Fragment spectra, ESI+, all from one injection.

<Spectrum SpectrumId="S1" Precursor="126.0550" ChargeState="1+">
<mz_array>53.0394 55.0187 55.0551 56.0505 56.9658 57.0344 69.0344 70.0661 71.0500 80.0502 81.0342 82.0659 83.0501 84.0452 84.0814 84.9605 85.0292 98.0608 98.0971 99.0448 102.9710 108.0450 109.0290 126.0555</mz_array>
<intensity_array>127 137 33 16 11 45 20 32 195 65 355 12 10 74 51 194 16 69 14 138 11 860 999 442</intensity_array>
<label>"C4H5+ (C2H3NO2 lost)" "C3H3O+ (C3H5NO lost)" "" "" "" "C3H5O+ (C3H3NO lost)" "" "" "C4H7O+ (C2HNO lost)" "C5H6N+ (CH2O2 lost)" "C5H5O+ (CH3NO lost)" "" "" "C4H6NO+ (C2H2O lost)" "" "" "" "C5H8NO+ (CO lost)" "" "C5H7O2+ (HCN lost)" "" "C6H6NO+ (H2O lost)" "C6H5O2+ (NH3 lost)" "C6H8NO2+ precursor"</label>
</Spectrum>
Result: Composition C6H8NO2+; not identified further. Confidence 0.99. tR 0.9 min.

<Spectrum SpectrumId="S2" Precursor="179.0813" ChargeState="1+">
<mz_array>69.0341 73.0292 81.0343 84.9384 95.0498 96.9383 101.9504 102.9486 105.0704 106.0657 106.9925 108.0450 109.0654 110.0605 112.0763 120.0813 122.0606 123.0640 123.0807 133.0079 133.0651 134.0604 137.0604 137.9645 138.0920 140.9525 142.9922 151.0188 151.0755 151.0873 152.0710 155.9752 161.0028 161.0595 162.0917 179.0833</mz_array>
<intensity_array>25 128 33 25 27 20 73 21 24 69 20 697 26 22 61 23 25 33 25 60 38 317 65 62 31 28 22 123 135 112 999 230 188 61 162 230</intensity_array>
<label>"" "C3H5O2+" "" "" "" "" "" "" "" "C7H8N+ (C2H3NO2 lost)" "" "C6H6NO+ (C3H5NO lost)" "" "" "C6H10NO+ (C3HNO lost)" "" "" "" "" "" "" "C8H8NO+ (CH3NO lost)" "C8H9O2+ (CH2N2 lost)" "" "" "" "" "" "" "C8H11N2O+ (CO lost)" "C8H10NO2+ (HCN lost)" "" "" "" "" "C9H11N2O2+ precursor"</label>
</Spectrum>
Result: Composition C9H11N2O2+; not identified further. Confidence 0.98. tR 0.9 min.

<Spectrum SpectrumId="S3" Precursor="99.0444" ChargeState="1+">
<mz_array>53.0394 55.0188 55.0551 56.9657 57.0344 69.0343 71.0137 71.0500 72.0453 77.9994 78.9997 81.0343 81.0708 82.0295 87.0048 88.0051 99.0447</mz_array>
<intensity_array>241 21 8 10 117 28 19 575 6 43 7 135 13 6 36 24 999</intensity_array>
<label>"C4H5+ (CH2O2 lost)" "" "" "" "C3H5O+ (C2H2O lost)" "C4H5O+ (CH2O lost)" "" "C4H7O+ (CO lost)" "" "" "" "C5H5O+ (H2O lost)" "" "" "" "" "C5H7O2+ precursor"</label>
</Spectrum>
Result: Composition C5H7O2+; not identified further. Confidence 1.00. tR 0.9 min.

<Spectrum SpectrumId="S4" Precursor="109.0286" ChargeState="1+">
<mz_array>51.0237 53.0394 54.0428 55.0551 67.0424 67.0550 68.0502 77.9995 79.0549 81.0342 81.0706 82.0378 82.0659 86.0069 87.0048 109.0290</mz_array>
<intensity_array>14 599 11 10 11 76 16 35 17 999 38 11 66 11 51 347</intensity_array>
<label>"" "C4H5+ (C2O2 lost)" "" "" "" "" "" "" "" "C5H5O+ (CO lost)" "" "" "" "" "" "C6H5O2+ precursor"</label>
</Spectrum>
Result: Composition C6H5O2+; not identified further. Confidence 1.00. tR 1.0 min.
Ranked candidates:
1,4-benzoquinone, O=C1C=CC(=O)C=C1 as [M+H]+ 0.27
5-Hydroxymethyl-2-furancarboxaldehyde, O=Cc1ccc(CO)o1 as [M+H-H2O]+ 0.10
1,2-Benzoquinone, O=C1C=CC=CC1=O as [M+H]+ 0.06
something else 0.57

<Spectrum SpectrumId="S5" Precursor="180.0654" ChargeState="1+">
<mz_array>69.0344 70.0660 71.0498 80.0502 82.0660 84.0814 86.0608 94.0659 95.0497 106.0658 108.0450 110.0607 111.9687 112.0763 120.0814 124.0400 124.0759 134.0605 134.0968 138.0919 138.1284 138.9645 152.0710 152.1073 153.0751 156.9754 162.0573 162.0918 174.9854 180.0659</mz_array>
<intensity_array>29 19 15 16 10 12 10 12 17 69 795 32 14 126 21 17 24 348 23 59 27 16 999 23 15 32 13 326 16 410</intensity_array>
<label>"" "" "" "" "" "" "" "" "" "C7H8N+ (C2H2O3 lost)" "C6H6NO+ (C3H4O2 lost)" "" "" "" "" "" "" "C8H8NO+ (CH2O2 lost)" "" "" "" "" "C8H10NO2+ (CO lost)" "" "" "" "" "" "" "C9H10NO3+ precursor"</label>
</Spectrum>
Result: Composition C9H10NO3+; not identified further. Confidence 1.00. tR 0.6 min.

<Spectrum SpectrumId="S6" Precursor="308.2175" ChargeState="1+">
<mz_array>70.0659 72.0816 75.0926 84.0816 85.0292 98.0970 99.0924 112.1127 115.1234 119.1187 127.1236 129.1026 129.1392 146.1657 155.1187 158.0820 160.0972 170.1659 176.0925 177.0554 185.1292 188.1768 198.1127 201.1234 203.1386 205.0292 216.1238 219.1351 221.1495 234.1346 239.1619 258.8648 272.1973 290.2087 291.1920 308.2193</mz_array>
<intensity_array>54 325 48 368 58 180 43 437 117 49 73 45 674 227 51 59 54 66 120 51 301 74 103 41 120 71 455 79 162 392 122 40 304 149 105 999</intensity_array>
<label>"C4H8N+" "C4H10N+" "C3H11N2+" "C5H10N+" "C4H5O2+" "C6H12N+" "C5H11N2+" "C7H14N+" "C6H15N2+" "C5H15N2O+" "C7H15N2+" "C6H13N2O+" "C7H17N2+" "C7H20N3+" "C8H15N2O+" "C7H12NO3+" "C7H14NO3+" "C9H20N3+" "C7H14NO4+" "" "" "C9H22N3O+" "C10H16NO3+" "" "" "" "C10H18NO4+ (C3H12N2O lost)" "C9H19N2O4+ (C4H11NO lost)" "" "C10H20NO5+ (C3H10N2 lost)" "C9H23N2O5+ (C4H7N lost)" "" "C13H26N3O3+ (2 H2O lost)" "C13H28N3O4+ (H2O lost)" "C13H27N2O5+ (NH3 lost)" "C13H30N3O5+ precursor"</label>
</Spectrum>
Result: Ion C13H30N3O5+, likely [M+H]+ of C13H29N3O5; structure open. Confidence 0.95. tR 1.1 min.

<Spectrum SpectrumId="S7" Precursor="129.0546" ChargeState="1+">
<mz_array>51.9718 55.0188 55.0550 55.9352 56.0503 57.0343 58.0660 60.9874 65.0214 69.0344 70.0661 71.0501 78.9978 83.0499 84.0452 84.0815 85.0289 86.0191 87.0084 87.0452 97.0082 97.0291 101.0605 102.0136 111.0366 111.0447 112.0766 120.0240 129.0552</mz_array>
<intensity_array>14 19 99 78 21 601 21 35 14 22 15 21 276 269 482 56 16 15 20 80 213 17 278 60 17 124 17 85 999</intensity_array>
<label>"" "" "C4H7+ (C2H2O3 lost)" "" "" "C3H5O+ (C3H4O2 lost)" "" "" "" "" "" "" "" "C5H7O+ (CH2O2 lost)" "" "" "" "" "" "C4H7O2+ (C2H2O lost)" "" "" "C5H9O2+ (CO lost)" "" "" "C6H7O2+ (H2O lost)" "" "" "C6H9O3+ precursor"</label>
</Spectrum>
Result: Composition C6H9O3+; not identified further. Confidence 0.99. tR 0.6 min.

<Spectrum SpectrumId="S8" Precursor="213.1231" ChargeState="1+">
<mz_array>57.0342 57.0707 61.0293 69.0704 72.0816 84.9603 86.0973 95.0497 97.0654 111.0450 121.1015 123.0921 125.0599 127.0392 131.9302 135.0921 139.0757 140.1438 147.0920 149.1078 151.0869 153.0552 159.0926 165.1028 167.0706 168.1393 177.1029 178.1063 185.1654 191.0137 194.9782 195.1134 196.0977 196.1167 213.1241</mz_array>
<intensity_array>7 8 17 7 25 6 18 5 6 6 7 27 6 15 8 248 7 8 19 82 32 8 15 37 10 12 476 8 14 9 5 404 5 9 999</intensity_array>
<label>"" "" "" "" "C4H10N+" "" "" "" "" "" "" "C7H11N2+ (C3H6O3 lost)" "" "" "" "C8H11N2+ (C2H6O3 lost)" "" "" "C9H11N2+ (CH6O3 lost)" "C9H13N2+ (CH2O2 + H2O lost)" "C8H11N2O+ (C2H6O2 lost)" "" "" "C9H13N2O+ (CH4O2 lost)" "" "" "C10H13N2O+ (2 H2O lost)" "" "" "" "" "C10H15N2O2+ (H2O lost)" "" "" "C10H17N2O3+ precursor"</label>
</Spectrum>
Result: Ion C10H17N2O3+, likely [M+H]+ of C10H16N2O3; structure open. Class: Diazines. Confidence 0.98. tR 0.9 min.
Ranked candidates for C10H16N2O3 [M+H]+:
Cc1cnc(C)c(CC(O)C(O)CO)n1 (in silico) 0.08
4-(5,6-dimethylpyrazin-2-yl)butane-1,2,3-triol, Cc1ncc(CC(O)C(O)CO)nc1C 0.07
Cc1cnc(CC(O)C(O)CO)c(C)n1 (in silico) 0.04
something else 0.81

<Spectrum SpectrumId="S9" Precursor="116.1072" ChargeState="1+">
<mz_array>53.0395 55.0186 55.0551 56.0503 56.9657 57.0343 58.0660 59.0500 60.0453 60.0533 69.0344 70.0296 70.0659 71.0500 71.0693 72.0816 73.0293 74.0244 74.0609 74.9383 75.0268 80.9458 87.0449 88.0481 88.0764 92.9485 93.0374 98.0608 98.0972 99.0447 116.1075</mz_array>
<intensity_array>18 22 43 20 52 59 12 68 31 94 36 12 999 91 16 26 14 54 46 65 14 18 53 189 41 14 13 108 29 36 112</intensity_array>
<label>"" "" "C4H7+ (C2H7NO lost)" "" "" "C3H5O+ (C3H9N lost)" "" "C3H7O+ (C3H7N lost)" "" "" "" "" "C4H8N+ (C2H6O lost)" "C4H7O+ (C2H7N lost)" "" "" "" "" "C3H8NO+ (C3H6 lost)" "" "" "" "" "" "C4H10NO+ (C2H4 lost)" "" "" "" "" "" "C6H14NO+ precursor"</label>
</Spectrum>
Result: Composition C6H14NO+; not identified further. Confidence 0.99. tR 1.0 min.

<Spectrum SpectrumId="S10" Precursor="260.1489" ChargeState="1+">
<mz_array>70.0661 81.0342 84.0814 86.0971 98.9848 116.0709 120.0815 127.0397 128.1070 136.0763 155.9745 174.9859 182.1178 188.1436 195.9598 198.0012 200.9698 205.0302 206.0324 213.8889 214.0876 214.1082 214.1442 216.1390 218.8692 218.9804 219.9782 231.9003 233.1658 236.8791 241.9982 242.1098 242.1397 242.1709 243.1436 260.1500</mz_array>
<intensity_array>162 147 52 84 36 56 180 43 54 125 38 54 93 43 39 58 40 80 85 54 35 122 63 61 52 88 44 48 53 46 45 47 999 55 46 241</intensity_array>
<label>"C4H8N+" "C5H5O+" "C5H10N+" "C5H12N+" "" "C5H10NO2+" "C8H10N+" "C6H7O3+" "C7H14NO+" "C8H10NO+" "" "" "C10H16NO2+ (C2H6O3 lost)" "" "" "" "" "" "" "" "" "C10H16NO4+ (C2H6O lost)" "C11H20NO3+ (CH2O2 lost)" "" "" "" "" "" "" "" "" "" "C12H20NO4+ (H2O lost)" "" "" "C12H22NO5+ precursor"</label>
</Spectrum>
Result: Ion C12H22NO5+, likely [M+H]+ of C12H21NO5; structure open. Confidence 0.82. tR 0.6 min.

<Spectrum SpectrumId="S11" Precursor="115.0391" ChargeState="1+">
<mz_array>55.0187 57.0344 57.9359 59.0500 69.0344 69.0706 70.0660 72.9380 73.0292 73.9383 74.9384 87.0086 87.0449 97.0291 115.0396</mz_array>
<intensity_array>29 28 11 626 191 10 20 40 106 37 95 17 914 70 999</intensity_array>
<label>"" "" "" "C3H7O+ (C2O2 lost)" "C4H5O+ (CH2O2 lost)" "" "" "" "C3H5O2+ (C2H2O lost)" "" "" "" "C4H7O2+ (CO lost)" "C5H5O2+ (H2O lost)" "C5H7O3+ precursor"</label>
</Spectrum>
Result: Composition C5H7O3+; not identified further. Confidence 1.00. tR 0.6 min.

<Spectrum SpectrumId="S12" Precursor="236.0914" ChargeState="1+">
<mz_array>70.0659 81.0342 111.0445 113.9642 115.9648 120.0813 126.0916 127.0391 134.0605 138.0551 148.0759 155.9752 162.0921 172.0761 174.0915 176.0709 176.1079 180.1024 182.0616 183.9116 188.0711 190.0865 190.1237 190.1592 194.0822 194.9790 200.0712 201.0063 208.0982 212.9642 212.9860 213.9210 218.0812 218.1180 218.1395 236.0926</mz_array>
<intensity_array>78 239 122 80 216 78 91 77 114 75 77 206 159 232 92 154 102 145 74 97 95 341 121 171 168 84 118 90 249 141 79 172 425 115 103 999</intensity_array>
<label>"C4H8N+" "C5H5O+" "C6H7O2+" "" "" "C8H10N+" "" "C6H7O3+" "C8H8NO+" "C7H8NO2+ (C5H6O2 lost)" "C9H10NO+ (C3H4O3 lost)" "" "C10H12NO+ (C2H2O3 lost)" "C11H10NO+ (CH2O2 + H2O lost)" "C11H12NO+ (CH2O3 lost)" "C10H10NO2+ (C2H4O2 lost)" "" "C10H14NO2+ (C2O2 lost)" "C12H8NO+ (3 H2O lost)" "" "C11H10NO2+ (CH4O2 lost)" "C11H12NO2+ (CH2O2 lost)" "" "" "C10H12NO3+ (C2H2O lost)" "" "C12H10NO2+ (2 H2O lost)" "" "C11H14NO3+ (CO lost)" "" "" "" "C12H12NO3+ (H2O lost)" "" "" "C12H14NO4+ precursor"</label>
</Spectrum>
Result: Composition C12H14NO4+; not identified further. Confidence 0.99. tR 0.6 min.

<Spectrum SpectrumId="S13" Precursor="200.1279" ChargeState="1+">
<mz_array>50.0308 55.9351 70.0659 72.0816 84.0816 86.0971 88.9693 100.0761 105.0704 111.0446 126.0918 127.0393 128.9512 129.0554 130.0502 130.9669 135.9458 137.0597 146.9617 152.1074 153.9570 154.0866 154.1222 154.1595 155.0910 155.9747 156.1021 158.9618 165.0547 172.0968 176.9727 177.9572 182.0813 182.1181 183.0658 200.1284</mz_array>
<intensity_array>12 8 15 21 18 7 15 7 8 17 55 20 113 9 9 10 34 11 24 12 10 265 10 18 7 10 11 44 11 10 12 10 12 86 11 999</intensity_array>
<label>"" "" "C4H8N+" "C4H10N+" "C5H10N+" "" "" "" "" "C6H7O2+ (C4H11NO lost)" "C7H12NO+ (C3H6O2 lost)" "C6H7O3+ (C4H11N lost)" "" "" "" "" "" "C8H9O2+ (C2H9NO lost)" "" "C9H14NO+ (CH4O2 lost)" "" "C8H12NO2+ (C2H6O lost)" "" "" "" "" "C8H14NO2+ (C2H4O lost)" "" "" "" "" "" "" "C10H16NO2+ (H2O lost)" "" "C10H18NO3+ precursor"</label>
</Spectrum>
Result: Composition C10H18NO3+; not identified further. Confidence 0.98. tR 1.0 min.

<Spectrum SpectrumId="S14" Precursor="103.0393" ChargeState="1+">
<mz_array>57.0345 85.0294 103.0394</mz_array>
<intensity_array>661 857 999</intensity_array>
<label>"C3H5O+ (CH2O2 lost)" "C4H5O2+ (H2O lost)" "C4H7O3+ precursor"</label>
</Spectrum>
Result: Ion C4H7O3+, likely [M+H]+ of C4H6O3; structure open. Confidence 0.91. tR 0.5 min.
Ranked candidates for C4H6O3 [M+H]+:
Acetoacetic acid, CC(=O)CC(=O)O 0.17
Succinic acid semialdehyde, O=CCCC(=O)O 0.09
something else 0.74

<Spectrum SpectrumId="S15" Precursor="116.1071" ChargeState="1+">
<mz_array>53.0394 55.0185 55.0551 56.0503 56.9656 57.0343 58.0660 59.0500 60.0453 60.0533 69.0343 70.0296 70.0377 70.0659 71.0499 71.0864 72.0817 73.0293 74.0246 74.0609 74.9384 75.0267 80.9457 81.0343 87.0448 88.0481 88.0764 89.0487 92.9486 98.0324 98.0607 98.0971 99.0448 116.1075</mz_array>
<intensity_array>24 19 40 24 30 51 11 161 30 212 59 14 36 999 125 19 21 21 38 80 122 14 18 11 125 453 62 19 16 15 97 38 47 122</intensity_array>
<label>"" "" "" "" "" "C3H5O+ (C3H9N lost)" "" "C3H7O+ (C3H7N lost)" "" "" "" "" "" "C4H8N+ (C2H6O lost)" "C4H7O+ (C2H7N lost)" "" "" "" "" "C3H8NO+ (C3H6 lost)" "" "" "" "" "" "" "C4H10NO+ (C2H4 lost)" "" "" "" "" "" "" "C6H14NO+ precursor"</label>
</Spectrum>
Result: Composition C6H14NO+; not identified further. Confidence 0.99. tR 0.6 min.

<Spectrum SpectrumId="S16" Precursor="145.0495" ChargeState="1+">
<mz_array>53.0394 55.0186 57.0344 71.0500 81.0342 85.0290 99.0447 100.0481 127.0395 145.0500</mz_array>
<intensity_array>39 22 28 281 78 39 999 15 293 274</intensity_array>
<label>"" "" "" "C4H7O+ (C2H2O3 lost)" "C5H5O+ (CH2O2 + H2O lost)" "" "C5H7O2+ (CH2O2 lost)" "" "C6H7O3+ (H2O lost)" "C6H9O4+ precursor"</label>
</Spectrum>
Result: Composition C6H9O4+; not identified further. Confidence 1.00. tR 0.8 min.

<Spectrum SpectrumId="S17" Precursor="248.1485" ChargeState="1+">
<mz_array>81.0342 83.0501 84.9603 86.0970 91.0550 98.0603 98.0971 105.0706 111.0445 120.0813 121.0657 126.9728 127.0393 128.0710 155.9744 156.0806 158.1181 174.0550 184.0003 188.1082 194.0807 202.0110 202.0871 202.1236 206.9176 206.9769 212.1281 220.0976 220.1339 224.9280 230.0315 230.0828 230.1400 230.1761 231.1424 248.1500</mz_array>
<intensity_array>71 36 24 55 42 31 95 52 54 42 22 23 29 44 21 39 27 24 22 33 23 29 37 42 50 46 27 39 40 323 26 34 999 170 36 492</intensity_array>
<label>"C5H5O+" "" "" "C5H12N+" "C7H7+" "" "C6H12N+" "C8H9+" "C6H7O2+" "C8H10N+" "" "" "" "C6H10NO2+" "" "" "" "" "" "" "" "" "" "" "" "" "" "" "" "" "" "" "C11H20NO4+ (H2O lost)" "" "" "C11H22NO5+ precursor"</label>
</Spectrum>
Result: Composition C11H22NO5+; not identified further. Another ion of the same compound would help confirm this. Confidence 0.92. tR 0.6 min.

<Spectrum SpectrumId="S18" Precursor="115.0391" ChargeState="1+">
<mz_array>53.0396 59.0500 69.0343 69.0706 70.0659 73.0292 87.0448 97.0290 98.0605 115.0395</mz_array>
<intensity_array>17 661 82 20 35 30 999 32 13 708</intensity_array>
<label>"" "C3H7O+ (C2O2 lost)" "C4H5O+ (CH2O2 lost)" "" "" "" "C4H7O2+ (CO lost)" "" "" "C5H7O3+ precursor"</label>
</Spectrum>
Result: Composition C5H7O3+; not identified further. Confidence 1.00. tR 0.9 min.

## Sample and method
Source given for the study: cereal vinegar sediment (food)
Acquired on: Q Exactive HF-X
Preparation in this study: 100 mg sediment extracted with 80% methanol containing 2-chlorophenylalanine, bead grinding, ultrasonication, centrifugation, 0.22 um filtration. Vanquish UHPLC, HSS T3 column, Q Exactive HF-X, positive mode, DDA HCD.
Material: cereal vinegar sediment
Method: positive mode, HSS T3, Q Exactive HF-X
Extract: 80% methanol
Dataset: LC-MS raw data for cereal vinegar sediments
Tags: cereal vinegar sediment, LC-MS
Accession: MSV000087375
